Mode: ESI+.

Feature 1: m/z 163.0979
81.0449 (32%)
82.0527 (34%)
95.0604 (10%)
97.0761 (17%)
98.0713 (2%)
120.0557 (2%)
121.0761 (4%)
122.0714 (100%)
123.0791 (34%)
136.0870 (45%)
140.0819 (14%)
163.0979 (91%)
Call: The ion is C8H11N4+. Estimated probability 1.00. RT = 12.4 min.
Peak formulas, by exact mass: 81.0449 = C4H5N2+ (C4H6N2 lost) | 95.0604 = C5H7N2+ (C3H4N2 lost) | 97.0761 = C5H9N2+ (C3H2N2 lost) | 122.0714 = C6H8N3+ (C2H3N lost) | 123.0791 = C6H9N3+• | 136.0870 = C7H10N3+ (HCN lost) | 163.0979 = C8H11N4+ (precursor)

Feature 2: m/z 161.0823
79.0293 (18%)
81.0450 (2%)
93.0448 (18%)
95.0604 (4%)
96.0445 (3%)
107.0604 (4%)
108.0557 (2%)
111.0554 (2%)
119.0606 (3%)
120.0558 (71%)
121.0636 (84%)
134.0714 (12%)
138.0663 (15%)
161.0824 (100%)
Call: The ion is C8H9N4+. Estimated probability 1.00. RT = 12.4 min.
Peak formulas, by exact mass: 79.0293 = C4H3N2+ (C4H6N2 lost) | 93.0448 = C5H5N2+ (C3H4N2 lost) | 95.0604 = C5H7N2+ (C3H2N2 lost) | 107.0604 = C6H7N2+ (C2H2N2 lost) | 120.0558 = C6H6N3+ (C2H3N lost) | 121.0636 = C6H7N3+• | 134.0714 = C7H8N3+ (HCN lost) | 161.0824 = C8H9N4+ (precursor)

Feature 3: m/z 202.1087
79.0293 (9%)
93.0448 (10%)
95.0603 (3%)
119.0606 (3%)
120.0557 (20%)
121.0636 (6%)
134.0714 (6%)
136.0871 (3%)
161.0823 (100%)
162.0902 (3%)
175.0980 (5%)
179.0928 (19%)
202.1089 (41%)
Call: The ion is C10H12N5+. Estimated probability 0.99. RT = 12.5 min.
Peak formulas, by exact mass: 79.0293 = C4H3N2+ | 93.0448 = C5H5N2+ | 120.0557 = C6H6N3+ (C4H6N2 lost) | 134.0714 = C7H8N3+ (C3H4N2 lost) | 161.0823 = C8H9N4+ (C2H3N lost) | 175.0980 = C9H11N4+ (HCN lost) | 202.1089 = C10H12N5+ (precursor)

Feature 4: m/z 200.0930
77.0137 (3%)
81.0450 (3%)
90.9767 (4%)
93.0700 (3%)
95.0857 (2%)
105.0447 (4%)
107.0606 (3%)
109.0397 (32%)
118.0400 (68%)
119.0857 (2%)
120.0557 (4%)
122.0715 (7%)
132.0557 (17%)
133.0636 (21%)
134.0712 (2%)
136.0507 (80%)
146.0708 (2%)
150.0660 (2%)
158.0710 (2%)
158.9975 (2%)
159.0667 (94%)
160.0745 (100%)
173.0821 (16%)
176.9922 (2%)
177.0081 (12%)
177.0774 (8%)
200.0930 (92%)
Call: The ion is C10H10N5+. Estimated probability 0.93. RT = 12.5 min.
Peak formulas, by exact mass: 105.0447 = C6H5N2+ (C4H5N3 lost) | 118.0400 = C6H4N3+ (C4H6N2 lost) | 120.0557 = C6H6N3+ (C4H4N2 lost) | 122.0715 = C6H8N3+ (C4H2N2 lost) | 132.0557 = C7H6N3+ (C3H4N2 lost) | 133.0636 = C7H7N3+• | 159.0667 = C8H7N4+ (C2H3N lost) | 160.0745 = C8H8N4+• | 173.0821 = C9H9N4+ (HCN lost) | 200.0930 = C10H10N5+ (precursor)

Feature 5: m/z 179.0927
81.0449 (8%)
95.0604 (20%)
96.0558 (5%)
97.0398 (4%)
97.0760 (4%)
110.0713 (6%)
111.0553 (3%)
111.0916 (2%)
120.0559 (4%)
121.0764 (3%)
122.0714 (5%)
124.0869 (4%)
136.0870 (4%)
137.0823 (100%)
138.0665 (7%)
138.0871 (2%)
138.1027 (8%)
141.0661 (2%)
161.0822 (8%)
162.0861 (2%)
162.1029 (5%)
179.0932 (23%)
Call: The ion is C8H11N4O+. Estimated probability 0.96. RT = 12.5 min.
Peak formulas, by exact mass: 81.0449 = C4H5N2+ (C4H6N2O lost) | 95.0604 = C5H7N2+ (C3H4N2O lost) | 96.0558 = C4H6N3+ (C4H5NO lost) | 110.0713 = C5H8N3+ (C3H3NO lost) | 120.0559 = C6H6N3+ (C2H5NO lost) | 122.0714 = C6H8N3+ (C2H3NO lost) | 136.0870 = C7H10N3+ (HNCO lost) | 137.0823 = C6H9N4+ (C2H2O lost) | 138.0665 = C6H8N3O+ (C2H3N lost) | 161.0822 = C8H9N4+ (H2O lost) | 179.0932 = C8H11N4O+ (precursor)

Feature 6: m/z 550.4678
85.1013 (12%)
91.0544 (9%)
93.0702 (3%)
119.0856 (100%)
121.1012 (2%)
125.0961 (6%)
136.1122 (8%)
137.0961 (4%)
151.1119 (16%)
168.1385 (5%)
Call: Formula only (level 4): C30H60O7, [M+NH4]+. RT = 12.5 min.
Peak formulas, by exact mass: 85.1013 = C6H13+ | 91.0544 = C7H7+ | 119.0856 = C9H11+ | 125.0961 = C8H13O+ | 137.0961 = C9H13O+ | 151.1119 = C10H15O+ | 168.1385 = C10H18NO+

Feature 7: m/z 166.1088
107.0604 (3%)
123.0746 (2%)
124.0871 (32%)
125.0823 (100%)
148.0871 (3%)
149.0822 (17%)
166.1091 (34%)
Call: The ion is C7H12N5+. Estimated probability 1.00. RT = 12.5 min.
Peak formulas, by exact mass: 124.0871 = C6H10N3+ (CH2N2 lost) | 125.0823 = C5H9N4+ (C2H3N lost) | 149.0822 = C7H9N4+ (NH3 lost) | 166.1091 = C7H12N5+ (precursor)

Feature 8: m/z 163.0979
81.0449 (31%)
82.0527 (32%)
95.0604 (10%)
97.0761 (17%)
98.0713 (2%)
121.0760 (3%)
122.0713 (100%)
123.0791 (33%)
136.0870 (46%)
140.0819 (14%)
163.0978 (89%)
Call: The ion is C8H11N4+. Estimated probability 1.00. RT = 12.5 min.
Peak formulas, by exact mass: 81.0449 = C4H5N2+ (C4H6N2 lost) | 95.0604 = C5H7N2+ (C3H4N2 lost) | 97.0761 = C5H9N2+ (C3H2N2 lost) | 122.0713 = C6H8N3+ (C2H3N lost) | 123.0791 = C6H9N3+• | 136.0870 = C7H10N3+ (HCN lost) | 163.0978 = C8H11N4+ (precursor)

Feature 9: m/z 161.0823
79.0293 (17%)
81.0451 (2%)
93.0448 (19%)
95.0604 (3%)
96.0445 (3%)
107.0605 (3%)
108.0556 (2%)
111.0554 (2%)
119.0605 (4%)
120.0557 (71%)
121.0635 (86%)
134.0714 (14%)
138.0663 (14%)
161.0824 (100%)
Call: The ion is C8H9N4+. Estimated probability 1.00. RT = 12.5 min.
Peak formulas, by exact mass: 79.0293 = C4H3N2+ (C4H6N2 lost) | 93.0448 = C5H5N2+ (C3H4N2 lost) | 119.0605 = C7H7N2+ (CH2N2 lost) | 120.0557 = C6H6N3+ (C2H3N lost) | 121.0635 = C6H7N3+• | 134.0714 = C7H8N3+ (HCN lost) | 161.0824 = C8H9N4+ (precursor)

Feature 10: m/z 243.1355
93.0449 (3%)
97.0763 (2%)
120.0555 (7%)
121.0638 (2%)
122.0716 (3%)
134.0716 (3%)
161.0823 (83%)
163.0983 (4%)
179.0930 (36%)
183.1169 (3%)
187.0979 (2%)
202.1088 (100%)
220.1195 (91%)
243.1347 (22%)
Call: The ion is C12H15N6+. This ion alone may not settle the call. Estimated probability 0.97. RT = 12.5 min.
Peak formulas, by exact mass: 120.0555 = C6H6N3+ | 161.0823 = C8H9N4+ (C4H6N2 lost) | 163.0983 = C8H11N4+ (C4H4N2 lost) | 202.1088 = C10H12N5+ (C2H3N lost) | 243.1347 = C12H15N6+ (precursor)

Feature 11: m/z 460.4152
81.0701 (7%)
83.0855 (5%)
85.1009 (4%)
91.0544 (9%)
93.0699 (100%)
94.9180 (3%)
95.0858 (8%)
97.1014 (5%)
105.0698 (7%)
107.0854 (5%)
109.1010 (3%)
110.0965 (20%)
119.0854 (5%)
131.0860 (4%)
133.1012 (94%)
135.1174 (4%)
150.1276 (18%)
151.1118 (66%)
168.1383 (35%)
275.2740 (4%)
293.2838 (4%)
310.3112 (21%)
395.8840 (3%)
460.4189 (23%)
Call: The ion is C30H54NO2+. Estimated probability 0.97. RT = 12.5 min.
Peak formulas, by exact mass: 81.0701 = C6H9+ | 83.0855 = C6H11+ | 91.0544 = C7H7+ | 93.0699 = C7H9+ | 95.0858 = C7H11+ | 97.1014 = C7H13+ | 105.0698 = C8H9+ | 107.0854 = C8H11+ | 110.0965 = C7H12N+ | 119.0854 = C9H11+ | 133.1012 = C10H13+ | 150.1276 = C10H16N+ | 151.1118 = C10H15O+ | 168.1383 = C10H18NO+ | 310.3112 = C20H40NO+ | 460.4189 = C30H54NO2+ (precursor)

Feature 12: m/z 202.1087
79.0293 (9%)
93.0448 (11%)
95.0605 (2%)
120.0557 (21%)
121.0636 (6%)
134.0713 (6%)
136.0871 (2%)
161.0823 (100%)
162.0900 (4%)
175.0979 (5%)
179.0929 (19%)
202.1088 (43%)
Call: The ion is C10H12N5+. Estimated probability 0.99. RT = 12.6 min.
Peak formulas, by exact mass: 79.0293 = C4H3N2+ | 93.0448 = C5H5N2+ | 120.0557 = C6H6N3+ (C4H6N2 lost) | 134.0713 = C7H8N3+ (C3H4N2 lost) | 161.0823 = C8H9N4+ (C2H3N lost) | 175.0979 = C9H11N4+ (HCN lost) | 202.1088 = C10H12N5+ (precursor)

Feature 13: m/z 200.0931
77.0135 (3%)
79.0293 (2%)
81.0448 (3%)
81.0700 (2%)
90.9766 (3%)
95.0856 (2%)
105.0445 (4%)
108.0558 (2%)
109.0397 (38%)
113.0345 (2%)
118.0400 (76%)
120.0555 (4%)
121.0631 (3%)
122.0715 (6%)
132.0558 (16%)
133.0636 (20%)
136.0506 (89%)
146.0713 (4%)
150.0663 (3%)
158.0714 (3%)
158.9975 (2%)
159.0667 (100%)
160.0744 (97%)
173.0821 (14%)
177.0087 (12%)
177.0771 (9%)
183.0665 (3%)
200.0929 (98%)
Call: The ion is C10H10N5+. Estimated probability 0.93. RT = 12.6 min.
Peak formulas, by exact mass: 105.0445 = C6H5N2+ (C4H5N3 lost) | 118.0400 = C6H4N3+ (C4H6N2 lost) | 122.0715 = C6H8N3+ (C4H2N2 lost) | 132.0558 = C7H6N3+ (C3H4N2 lost) | 133.0636 = C7H7N3+• | 146.0713 = C8H8N3+ (C2H2N2 lost) | 159.0667 = C8H7N4+ (C2H3N lost) | 160.0744 = C8H8N4+• | 173.0821 = C9H9N4+ (HCN lost) | 200.0929 = C10H10N5+ (precursor)

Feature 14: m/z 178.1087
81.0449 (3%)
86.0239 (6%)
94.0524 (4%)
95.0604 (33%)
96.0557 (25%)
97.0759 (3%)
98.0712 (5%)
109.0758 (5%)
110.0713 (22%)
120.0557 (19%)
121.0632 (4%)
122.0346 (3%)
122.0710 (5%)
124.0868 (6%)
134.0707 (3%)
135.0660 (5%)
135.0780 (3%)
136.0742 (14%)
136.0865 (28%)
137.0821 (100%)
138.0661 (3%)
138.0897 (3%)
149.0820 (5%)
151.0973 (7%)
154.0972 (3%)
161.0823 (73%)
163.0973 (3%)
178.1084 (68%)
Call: The ion is C8H12N5+. Estimated probability 1.00. RT = 12.6 min.
Peak formulas, by exact mass: 95.0604 = C5H7N2+ (C3H5N3 lost) | 96.0557 = C4H6N3+ (C4H6N2 lost) | 98.0712 = C4H8N3+ (C4H4N2 lost) | 109.0758 = C6H9N2+ (C2H3N3 lost) | 110.0713 = C5H8N3+ (C3H4N2 lost) | 120.0557 = C6H6N3+ (C2H6N2 lost) | 122.0710 = C6H8N3+ (C2H4N2 lost) | 124.0868 = C6H10N3+ (C2H2N2 lost) | 135.0660 = C6H7N4+ (C2H5N lost) | 136.0742 = C6H8N4+• | 136.0865 = C7H10N3+ (CH2N2 lost) | 137.0821 = C6H9N4+ (C2H3N lost) | 149.0820 = C7H9N4+ (CH3N lost) | 151.0973 = C7H11N4+ (HCN lost) | 161.0823 = C8H9N4+ (NH3 lost) | 178.1084 = C8H12N5+ (precursor)

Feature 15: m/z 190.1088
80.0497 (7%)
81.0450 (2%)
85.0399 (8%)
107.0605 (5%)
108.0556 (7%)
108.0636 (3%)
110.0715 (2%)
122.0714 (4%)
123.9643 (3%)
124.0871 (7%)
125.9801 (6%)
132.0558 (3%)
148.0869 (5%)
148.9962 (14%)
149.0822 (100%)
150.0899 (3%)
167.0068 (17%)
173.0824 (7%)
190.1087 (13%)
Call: The ion is C9H12N5+. Estimated probability 0.99. RT = 12.6 min.
Peak formulas, by exact mass: 80.0497 = C5H6N+ | 107.0605 = C6H7N2+ (C3H5N3 lost) | 108.0556 = C5H6N3+ (C4H6N2 lost) | 122.0714 = C6H8N3+ (C3H4N2 lost) | 124.0871 = C6H10N3+ (C3H2N2 lost) | 148.0869 = C8H10N3+ (CH2N2 lost) | 149.0822 = C7H9N4+ (C2H3N lost) | 173.0824 = C9H9N4+ (NH3 lost) | 190.1087 = C9H12N5+ (precursor)

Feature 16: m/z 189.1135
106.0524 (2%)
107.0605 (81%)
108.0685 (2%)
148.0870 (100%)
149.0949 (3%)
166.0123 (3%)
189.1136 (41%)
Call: The ion is C10H13N4+. Estimated probability 0.99. RT = 12.6 min.
Peak formulas, by exact mass: 107.0605 = C6H7N2+ (C4H6N2 lost) | 148.0870 = C8H10N3+ (C2H3N lost) | 189.1136 = C10H13N4+ (precursor)

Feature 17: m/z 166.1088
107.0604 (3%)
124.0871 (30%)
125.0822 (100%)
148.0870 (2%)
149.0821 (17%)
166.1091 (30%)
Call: The ion is C7H12N5+. Estimated probability 1.00. RT = 12.6 min.
Peak formulas, by exact mass: 124.0871 = C6H10N3+ (CH2N2 lost) | 125.0822 = C5H9N4+ (C2H3N lost) | 149.0821 = C7H9N4+ (NH3 lost) | 166.1091 = C7H12N5+ (precursor)

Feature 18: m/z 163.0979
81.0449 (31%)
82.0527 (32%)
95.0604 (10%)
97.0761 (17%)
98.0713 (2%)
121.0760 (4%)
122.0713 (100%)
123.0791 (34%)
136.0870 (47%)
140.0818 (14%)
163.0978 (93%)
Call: The ion is C8H11N4+. Estimated probability 1.00. RT = 12.6 min.
Peak formulas, by exact mass: 81.0449 = C4H5N2+ (C4H6N2 lost) | 95.0604 = C5H7N2+ (C3H4N2 lost) | 97.0761 = C5H9N2+ (C3H2N2 lost) | 122.0713 = C6H8N3+ (C2H3N lost) | 123.0791 = C6H9N3+• | 136.0870 = C7H10N3+ (HCN lost) | 163.0978 = C8H11N4+ (precursor)

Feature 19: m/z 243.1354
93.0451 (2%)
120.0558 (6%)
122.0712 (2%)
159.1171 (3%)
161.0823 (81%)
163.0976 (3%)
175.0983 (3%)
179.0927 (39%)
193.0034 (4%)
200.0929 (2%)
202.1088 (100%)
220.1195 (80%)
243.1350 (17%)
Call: The ion is C12H15N6+. This ion alone may not settle the call. Estimated probability 0.97. RT = 12.6 min.
Peak formulas, by exact mass: 120.0558 = C6H6N3+ | 161.0823 = C8H9N4+ (C4H6N2 lost) | 202.1088 = C10H12N5+ (C2H3N lost) | 243.1350 = C12H15N6+ (precursor)

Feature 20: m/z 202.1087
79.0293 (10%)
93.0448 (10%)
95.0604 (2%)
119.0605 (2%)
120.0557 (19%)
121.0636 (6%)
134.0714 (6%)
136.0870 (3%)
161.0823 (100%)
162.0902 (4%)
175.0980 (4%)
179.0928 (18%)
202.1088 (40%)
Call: The ion is C10H12N5+. Estimated probability 0.99. RT = 12.6 min.
Peak formulas, by exact mass: 79.0293 = C4H3N2+ | 93.0448 = C5H5N2+ | 120.0557 = C6H6N3+ (C4H6N2 lost) | 134.0714 = C7H8N3+ (C3H4N2 lost) | 161.0823 = C8H9N4+ (C2H3N lost) | 175.0980 = C9H11N4+ (HCN lost) | 202.1088 = C10H12N5+ (precursor)

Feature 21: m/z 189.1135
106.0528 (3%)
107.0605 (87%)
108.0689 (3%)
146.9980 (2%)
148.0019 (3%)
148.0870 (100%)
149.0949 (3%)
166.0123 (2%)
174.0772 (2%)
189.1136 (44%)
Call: The ion is C10H13N4+. Estimated probability 0.99. RT = 12.7 min.
Peak formulas, by exact mass: 107.0605 = C6H7N2+ (C4H6N2 lost) | 148.0870 = C8H10N3+ (C2H3N lost) | 189.1136 = C10H13N4+ (precursor)

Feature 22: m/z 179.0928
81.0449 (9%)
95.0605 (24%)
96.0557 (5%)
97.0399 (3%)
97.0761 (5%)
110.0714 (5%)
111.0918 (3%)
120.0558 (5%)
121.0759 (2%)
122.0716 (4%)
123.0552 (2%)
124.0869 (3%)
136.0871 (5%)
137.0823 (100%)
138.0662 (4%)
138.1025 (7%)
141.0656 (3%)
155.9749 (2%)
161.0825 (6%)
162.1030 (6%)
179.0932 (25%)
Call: The ion is C8H11N4O+. Estimated probability 0.96. RT = 12.7 min.
Peak formulas, by exact mass: 81.0449 = C4H5N2+ (C4H6N2O lost) | 95.0605 = C5H7N2+ (C3H4N2O lost) | 96.0557 = C4H6N3+ (C4H5NO lost) | 97.0761 = C5H9N2+ (C3H2N2O lost) | 110.0714 = C5H8N3+ (C3H3NO lost) | 120.0558 = C6H6N3+ (C2H5NO lost) | 136.0871 = C7H10N3+ (HNCO lost) | 137.0823 = C6H9N4+ (C2H2O lost) | 138.0662 = C6H8N3O+ (C2H3N lost) | 161.0825 = C8H9N4+ (H2O lost) | 179.0932 = C8H11N4O+ (precursor)

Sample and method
Source given for the study: environmental samples
Mass spectrometer: Q Exactive
Study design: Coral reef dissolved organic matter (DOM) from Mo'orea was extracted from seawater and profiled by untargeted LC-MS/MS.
Setting: coral reef, Mo'orea
Method: Q Exactive LC-MS/MS, PPL extract
Material: seawater DOM (PPL extract)
Study: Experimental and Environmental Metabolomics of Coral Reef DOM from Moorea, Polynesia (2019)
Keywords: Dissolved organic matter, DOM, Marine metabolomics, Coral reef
